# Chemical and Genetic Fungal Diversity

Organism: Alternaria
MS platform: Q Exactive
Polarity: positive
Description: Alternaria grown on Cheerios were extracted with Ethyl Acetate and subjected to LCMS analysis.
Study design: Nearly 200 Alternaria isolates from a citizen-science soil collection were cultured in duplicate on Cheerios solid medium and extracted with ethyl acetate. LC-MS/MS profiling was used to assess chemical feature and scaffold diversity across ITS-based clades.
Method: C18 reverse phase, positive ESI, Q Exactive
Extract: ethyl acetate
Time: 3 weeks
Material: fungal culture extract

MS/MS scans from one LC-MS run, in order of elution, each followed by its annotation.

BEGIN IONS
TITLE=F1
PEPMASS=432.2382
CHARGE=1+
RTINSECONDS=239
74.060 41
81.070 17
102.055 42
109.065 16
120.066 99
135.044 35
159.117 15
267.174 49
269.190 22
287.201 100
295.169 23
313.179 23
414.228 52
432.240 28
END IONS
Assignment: Peaks explained: 414.228 C24H32NO5+, 287.201 C19H27O2+, 120.066 C4H10NO3+. Ion formula probably C24H34NO6+. Estimated probability 0.59.

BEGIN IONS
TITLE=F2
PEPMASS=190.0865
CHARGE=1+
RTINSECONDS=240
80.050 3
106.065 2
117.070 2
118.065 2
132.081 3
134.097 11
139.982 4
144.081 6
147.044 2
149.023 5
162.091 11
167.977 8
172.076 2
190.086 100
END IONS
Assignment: Composition C11H12NO2+; not identified further. Estimated probability 0.99.

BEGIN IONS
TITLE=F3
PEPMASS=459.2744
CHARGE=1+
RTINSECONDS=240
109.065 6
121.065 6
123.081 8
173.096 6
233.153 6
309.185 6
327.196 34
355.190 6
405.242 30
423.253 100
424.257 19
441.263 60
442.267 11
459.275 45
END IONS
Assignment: Assigned ions: 441.263 C27H37O5+, 423.253 C27H35O4+, 405.242 C27H33O3+, 327.196 C21H27O3+. Composition C27H39O6+; not identified further. Estimated probability 0.99.

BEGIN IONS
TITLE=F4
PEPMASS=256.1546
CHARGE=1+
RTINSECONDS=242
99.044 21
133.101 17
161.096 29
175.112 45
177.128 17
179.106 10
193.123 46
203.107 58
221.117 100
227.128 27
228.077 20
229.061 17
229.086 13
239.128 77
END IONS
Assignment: Assigned ions: 239.128 C13H19O4+, 221.117 C13H17O3+, 203.107 C13H15O2+, 193.123 C12H17O2+. Composition C13H22NO4+; not identified further. Estimated probability 1.00.

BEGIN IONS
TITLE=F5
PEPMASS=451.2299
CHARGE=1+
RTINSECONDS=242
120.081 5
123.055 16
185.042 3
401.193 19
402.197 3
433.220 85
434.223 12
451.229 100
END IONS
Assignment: C22H36NaO8+; most likely C22H36O8 as [M+Na]+. No structure assigned. Estimated probability 0.95.

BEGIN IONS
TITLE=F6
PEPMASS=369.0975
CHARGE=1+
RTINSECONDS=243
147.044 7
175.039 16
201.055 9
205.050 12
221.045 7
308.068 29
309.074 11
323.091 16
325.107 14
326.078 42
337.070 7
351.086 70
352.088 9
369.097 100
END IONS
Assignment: Fragment formulas: 351.086 C20H15O6+, 325.107 C19H17O5+, 323.091 C19H15O5+, 175.039 C10H7O3+. Composition C20H17O7+; not identified further. Estimated probability 1.00.

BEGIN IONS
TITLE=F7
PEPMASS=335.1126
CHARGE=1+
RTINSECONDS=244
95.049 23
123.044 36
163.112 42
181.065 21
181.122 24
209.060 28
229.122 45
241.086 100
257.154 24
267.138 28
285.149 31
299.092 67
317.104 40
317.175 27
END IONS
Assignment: Main product ions: 299.092 C17H15O5+, 241.086 C15H13O3+, 229.122 C15H17O2+, 209.060 C14H9O2+, 163.112 C11H15O+, 123.044 C7H7O2+. C17H19O7+; most likely C17H18O7 as [M+H]+. No structure assigned. Estimated probability 0.97.

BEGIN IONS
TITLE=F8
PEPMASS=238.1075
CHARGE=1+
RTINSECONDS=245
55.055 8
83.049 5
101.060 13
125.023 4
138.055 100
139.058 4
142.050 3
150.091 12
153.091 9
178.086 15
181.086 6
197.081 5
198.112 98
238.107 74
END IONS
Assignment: Main product ions: 178.086 C10H12NO2+, 138.055 C7H8NO2+. Composition C12H16NO4+; not identified further. Estimated probability 0.98.

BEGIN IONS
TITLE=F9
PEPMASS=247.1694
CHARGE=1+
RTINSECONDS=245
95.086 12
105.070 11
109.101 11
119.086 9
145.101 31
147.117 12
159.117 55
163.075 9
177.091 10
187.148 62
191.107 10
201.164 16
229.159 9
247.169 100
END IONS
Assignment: Fragments: 187.148 C14H19+, 159.117 C12H15+, 145.101 C11H13+. Composition C16H23O2+; not identified further. Estimated probability 1.00.

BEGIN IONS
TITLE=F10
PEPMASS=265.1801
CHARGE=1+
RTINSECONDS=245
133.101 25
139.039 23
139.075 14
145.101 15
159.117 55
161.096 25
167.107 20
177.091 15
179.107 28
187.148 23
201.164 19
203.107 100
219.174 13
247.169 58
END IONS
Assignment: Assigned ions: 247.169 C16H23O2+, 203.107 C13H15O2+. Composition C16H25O3+; not identified further. Estimated probability 0.99.

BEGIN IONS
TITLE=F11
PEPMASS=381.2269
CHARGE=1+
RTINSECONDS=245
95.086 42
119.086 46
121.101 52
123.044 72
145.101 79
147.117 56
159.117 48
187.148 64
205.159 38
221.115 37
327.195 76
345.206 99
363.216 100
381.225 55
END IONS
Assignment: Fragment formulas: 363.216 C21H31O5+, 345.206 C21H29O4+, 327.195 C21H27O3+, 187.148 C14H19+, 145.101 C11H13+, 123.044 C7H7O2+. Composition C21H33O6+; not identified further. Estimated probability 1.00.

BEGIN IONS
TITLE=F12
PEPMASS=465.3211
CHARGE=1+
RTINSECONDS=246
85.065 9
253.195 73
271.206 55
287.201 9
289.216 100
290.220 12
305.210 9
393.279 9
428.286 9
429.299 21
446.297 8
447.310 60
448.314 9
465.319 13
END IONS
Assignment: Main product ions: 289.216 C19H29O2+, 253.195 C19H25+. Composition C27H45O6+; not identified further. Estimated probability 1.00.
